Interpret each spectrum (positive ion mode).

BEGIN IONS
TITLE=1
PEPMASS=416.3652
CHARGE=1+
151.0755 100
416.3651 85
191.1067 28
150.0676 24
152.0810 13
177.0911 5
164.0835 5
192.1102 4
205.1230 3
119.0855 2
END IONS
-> No annotation. RT = 9.2 min

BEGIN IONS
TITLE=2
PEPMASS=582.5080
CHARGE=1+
311.2578 100 C19H35O3+
285.2421 56 C17H33O3+
81.0701 47 C6H9+
95.0856 45 C7H11+
547.4719 40 C35H63O4+
337.2733 32 C21H37O3+
121.1012 30
312.2612 27
109.1012 26 C8H13+
83.0856 25 C6H11+
97.1012 23 C7H13+
135.1168 21
123.1168 20
548.4760 19
107.0856 14 C8H11+
93.0698 14 C7H9+
286.2451 12
111.0805 12 C7H11O+
END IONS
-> Level 3: DG 32:2 | C35H64O5 | [M+NH4]+. RT = 9.8 min

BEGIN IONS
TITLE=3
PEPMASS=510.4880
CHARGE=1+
264.2685 100 C18H34N+
265.2719 22
282.2787 12 C18H36NO+
252.2687 10 C17H34N+
250.2528 7 C17H32N+
257.2111 7 C15H29O3+
95.0856 6 C7H11+
492.4777 6 C32H62NO2+
81.0701 5 C6H9+
82.0653 4 C5H8N+
285.2421 4
109.1013 4
493.4904 3
253.2726 3
83.0858 2
283.2850 2
97.1013 2
121.1027 2
END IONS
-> Lipid: Cer 18:1;O2/14:0 (C32H63NO3, [M+H]+). RT = 9.3 min

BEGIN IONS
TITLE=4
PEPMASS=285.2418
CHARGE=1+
285.2417 100 C17H33O3+ precursor
95.0855 35 C7H11+
81.0701 25 C6H9+
85.1013 24 C6H13+
109.1012 20 C8H13+
83.0857 14 C6H11+
97.1011 12 C7H13+
123.1167 10
229.2162 10 C14H29O2+
111.1169 9 C8H15+
211.2089 6
137.1328 6 C10H17+
89.0597 5
103.0755 4 C5H11O2+
135.1183 3
96.0898 3
121.1023 2
212.2107 2
END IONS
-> The ion is C17H33O3+. May be an in-source fragment. Confidence 1.00. RT = 9.8 min

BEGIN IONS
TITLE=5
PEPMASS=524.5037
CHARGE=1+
264.2684 100 C18H34N+
278.2840 65 C19H36N+
265.2719 22
285.2420 20 C17H33O3+
279.2868 15
95.0856 13 C7H11+
250.2527 12 C17H32N+
282.2792 12 C18H36NO+
81.0701 11 C6H9+
299.2573 11 C18H35O3+
83.0857 9 C6H11+
296.2957 9 C19H38NO+
252.2686 9 C17H34N+
506.4950 9 C33H64NO2+
109.1011 8 C8H13+
271.2263 8 C16H31O3+
266.2846 7 C18H36N+
82.0654 7 C5H8N+
END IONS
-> ceramide; Cer 33:1;O2; C33H65NO3; [M+H]+. RT = 9.6 min

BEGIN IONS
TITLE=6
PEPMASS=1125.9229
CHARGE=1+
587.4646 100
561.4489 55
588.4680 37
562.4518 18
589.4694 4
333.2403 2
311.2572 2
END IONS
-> Not annotated. RT = 9.9 min

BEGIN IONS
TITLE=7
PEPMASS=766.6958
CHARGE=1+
521.4561 100 C33H61O4+
95.0855 94 C7H11+
495.4397 82 C31H59O4+
109.1012 69 C8H13+
81.0701 64 C6H9+
549.4869 43 C35H65O4+
97.1013 43 C7H13+
467.4103 42 C29H55O4+
493.4237 40 C31H57O4+
522.4585 37
83.0857 35 C6H11+
507.4398 34 C32H59O4+
121.1011 30
535.4702 28 C34H63O4+
135.1184 27
496.4438 27
523.4721 27 C33H63O4+
123.1170 23
END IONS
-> [M+NH4]+ of TG 44:1, C47H88O6 (rule-based lipid annotation). RT = 9.9 min

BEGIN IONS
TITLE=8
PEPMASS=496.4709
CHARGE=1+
250.2528 100 C17H32N+
251.2560 20
264.2682 19 C18H34N+
236.2372 11 C16H30N+
254.2840 11 C17H36N+
268.2635 10 C17H34NO+
238.2527 9 C16H32N+
478.4619 6 C31H60NO2+
95.0857 6 C7H11+
82.0653 6 C5H8N+
81.0700 6 C6H9+
226.2531 4 C15H32N+
269.2511 4
272.2945 4
278.2833 4
109.1014 4
265.2729 4
97.1012 3
END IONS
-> Ion C31H62NO3+, likely [M+H]+ of C31H61NO3; structure open. Confidence 0.95. RT = 9.1 min

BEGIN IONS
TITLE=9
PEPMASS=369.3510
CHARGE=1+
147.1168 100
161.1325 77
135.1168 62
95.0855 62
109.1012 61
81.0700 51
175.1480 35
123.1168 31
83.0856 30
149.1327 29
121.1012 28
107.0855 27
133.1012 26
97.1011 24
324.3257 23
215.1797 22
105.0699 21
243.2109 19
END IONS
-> Unassigned. RT = 9.9 min

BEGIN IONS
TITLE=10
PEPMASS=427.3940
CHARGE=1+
95.0856 100 C7H11+
409.3834 89 C30H49+
109.1013 86 C8H13+
81.0701 71 C6H9+
123.1169 52
121.1012 46
135.1168 44
107.0857 43 C8H11+
229.1953 43 C17H25+
149.1327 42 C11H17+
427.3937 41 C30H51O+ precursor
410.3866 39
137.1326 38 C10H17+
215.1800 32 C16H23+
161.1327 29 C12H17+
189.1641 28 C14H21+
83.0856 26 C6H11+
147.1168 25 C11H15+
END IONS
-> Ion C30H51O+, likely [M+H]+ of C30H50O; structure open. Confidence 0.94. RT = 9.3 min.
Chance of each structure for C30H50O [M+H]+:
  Citrostadienol, CC=C(CCC(C)C1CCC2C3=CCC4C(C)C(O)CCC4(C)C3CCC21C)C(C)C, p=0.14
  obtusifoliol, C=C(CCC(C)C1CCC2(C)C3=C(CCC12C)C1(C)CCC(O)C(C)C1CC3)C(C)C, p=0.07
  other, p=0.79

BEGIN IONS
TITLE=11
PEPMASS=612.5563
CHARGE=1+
313.2730 100 C19H37O3+
339.2896 66 C21H39O3+
577.5187 44 C37H69O4+
95.0855 41 C7H11+
81.0700 31 C6H9+
83.0856 26 C6H11+
314.2766 22
578.5225 22
97.1012 22 C7H13+
109.1012 20 C8H13+
85.1012 19 C6H13+
340.2936 18
91.0575 13
594.5825 13
135.1169 13
121.1012 12
357.2899 11
93.0699 10 C7H9+
END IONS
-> Level 3: DG 16:0_18:1 | C37H70O5 | [M+NH4]+. RT = 9.8 min

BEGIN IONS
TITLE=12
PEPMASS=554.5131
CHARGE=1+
264.2683 100 C18H34N+
252.2683 22 C17H34N+
265.2721 20
282.2785 16 C18H36NO+
521.4562 15
285.2418 15 C17H33O3+
538.5189 15
518.4933 12 C34H64NO2+
311.2579 7 C19H35O3+
95.0855 7 C7H11+
519.4968 6
506.4929 6 C33H64NO2+
536.5037 6 C34H66NO3+
81.0701 6 C6H9+
299.2569 5 C18H35O3+
253.2718 5
300.2887 4 C18H38NO2+
121.1012 4
END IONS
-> Ion C34H68NO4+, likely [M+H]+ of C34H67NO4; structure open. Confidence 0.94. RT = 9.7 min

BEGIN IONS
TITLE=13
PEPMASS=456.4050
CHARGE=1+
85.0285 100 C4H5O2+
456.4047 56 C27H54NO4+ precursor
397.3311 5 C24H45O4+
86.0319 5
144.1022 4
95.0857 2
109.1012 2
447.3446 2
END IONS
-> Lipid: CAR 20:0 (C27H53NO4, [M+H]+). RT = 9.2 min

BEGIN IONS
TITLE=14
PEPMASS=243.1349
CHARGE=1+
202.1087 100 C10H12N5+
161.0822 81 C8H9N4+
220.1194 80
179.0928 34
243.1355 27 C12H15N6+ precursor
203.1130 15
120.0570 12
221.1226 12
162.0890 7
95.0855 5 C7H11+
134.0714 5 C7H8N3+
161.1348 5
122.0724 5
163.1003 5
175.1000 5
147.1186 4
109.1025 4
136.0884 4
END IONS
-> The ion is C12H15N6+. Another ion of the same compound would help confirm this. Confidence 0.97. RT = 9.8 min

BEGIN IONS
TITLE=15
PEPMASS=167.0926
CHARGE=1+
125.0822 100 C5H9N4+
167.0925 12 C7H11N4O+ precursor
124.0870 11 C6H10N3+
126.0856 6
END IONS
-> Ion C7H11N4O+, likely [M+H]+ of C7H10N4O; structure open. Class: Organonitrogen compounds. Confidence 0.95. RT = 9.9 min.
Chance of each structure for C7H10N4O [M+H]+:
  CC(=O)Nc1nc(C)nc(C)n1 (in silico), p=0.06
  CC(=O)Nc1nnc(C)c(C)n1 (in silico), p=0.05
  N-[6-(methylamino)pyrimidin-4-yl]acetamide, CNc1cc(NC(C)=O)ncn1, p=0.04
  other, p=0.85

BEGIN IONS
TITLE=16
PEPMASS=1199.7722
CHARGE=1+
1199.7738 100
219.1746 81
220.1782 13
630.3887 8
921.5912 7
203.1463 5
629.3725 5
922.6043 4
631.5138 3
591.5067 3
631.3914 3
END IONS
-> Not annotated. RT = 9.3 min

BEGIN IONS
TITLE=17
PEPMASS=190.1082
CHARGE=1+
149.0822 100 C7H9N4+
148.0869 17 C8H10N3+
107.0604 17 C6H7N2+
190.1080 13 C9H12N5+ precursor
80.0497 12 C5H6N+
108.0559 10 C5H6N3+
124.0870 10 C6H10N3+
150.0870 6
122.0713 5 C6H8N3+
85.0398 5
173.0824 4 C9H9N4+
110.0714 4
109.0761 4
167.0066 3
150.1026 3
163.0979 3
81.0449 3
132.0557 2
END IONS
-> The ion is C9H12N5+. Confidence 0.97. RT = 9.4 min

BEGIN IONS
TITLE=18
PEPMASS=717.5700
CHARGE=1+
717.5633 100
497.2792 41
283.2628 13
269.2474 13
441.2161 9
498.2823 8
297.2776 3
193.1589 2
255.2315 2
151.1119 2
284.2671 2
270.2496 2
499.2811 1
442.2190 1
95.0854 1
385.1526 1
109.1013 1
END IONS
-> Unassigned. RT = 9.1 min

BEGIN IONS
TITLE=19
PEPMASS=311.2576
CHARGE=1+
311.2575 100 C19H35O3+ precursor
95.0856 62 C7H11+
81.0701 62 C6H9+
83.0857 61 C6H11+
97.1013 54 C7H13+
121.1012 52
135.0442 50
161.0961 43 C11H13O+
135.1168 39
109.1012 34 C8H13+
85.1013 30 C6H13+
111.1168 19 C8H15+
93.0700 19 C7H9+
123.1170 19
271.2632 19
107.0854 18 C8H11+
149.1325 18 C11H17+
97.0649 17 C6H9O+
END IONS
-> The ion is C19H35O3+. Class: Glycerolipids. Confidence 1.00. RT = 9.4 min

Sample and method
The study covers: Homo sapiens, Propionibacterium acnes
MS platform: Q Exactive
Preparation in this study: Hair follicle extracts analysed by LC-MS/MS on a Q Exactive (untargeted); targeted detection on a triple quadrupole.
Study design: Hair follicle extracts were analysed to detect propimycin, a cyclic peptide potentially produced by Propionibacterium acnes in skin pores. Untargeted LC-MS was combined with targeted analysis. Samples include patient follicle extracts, colony samples, blanks and standards.
Dataset: hair follicles propimycin detection
Keywords: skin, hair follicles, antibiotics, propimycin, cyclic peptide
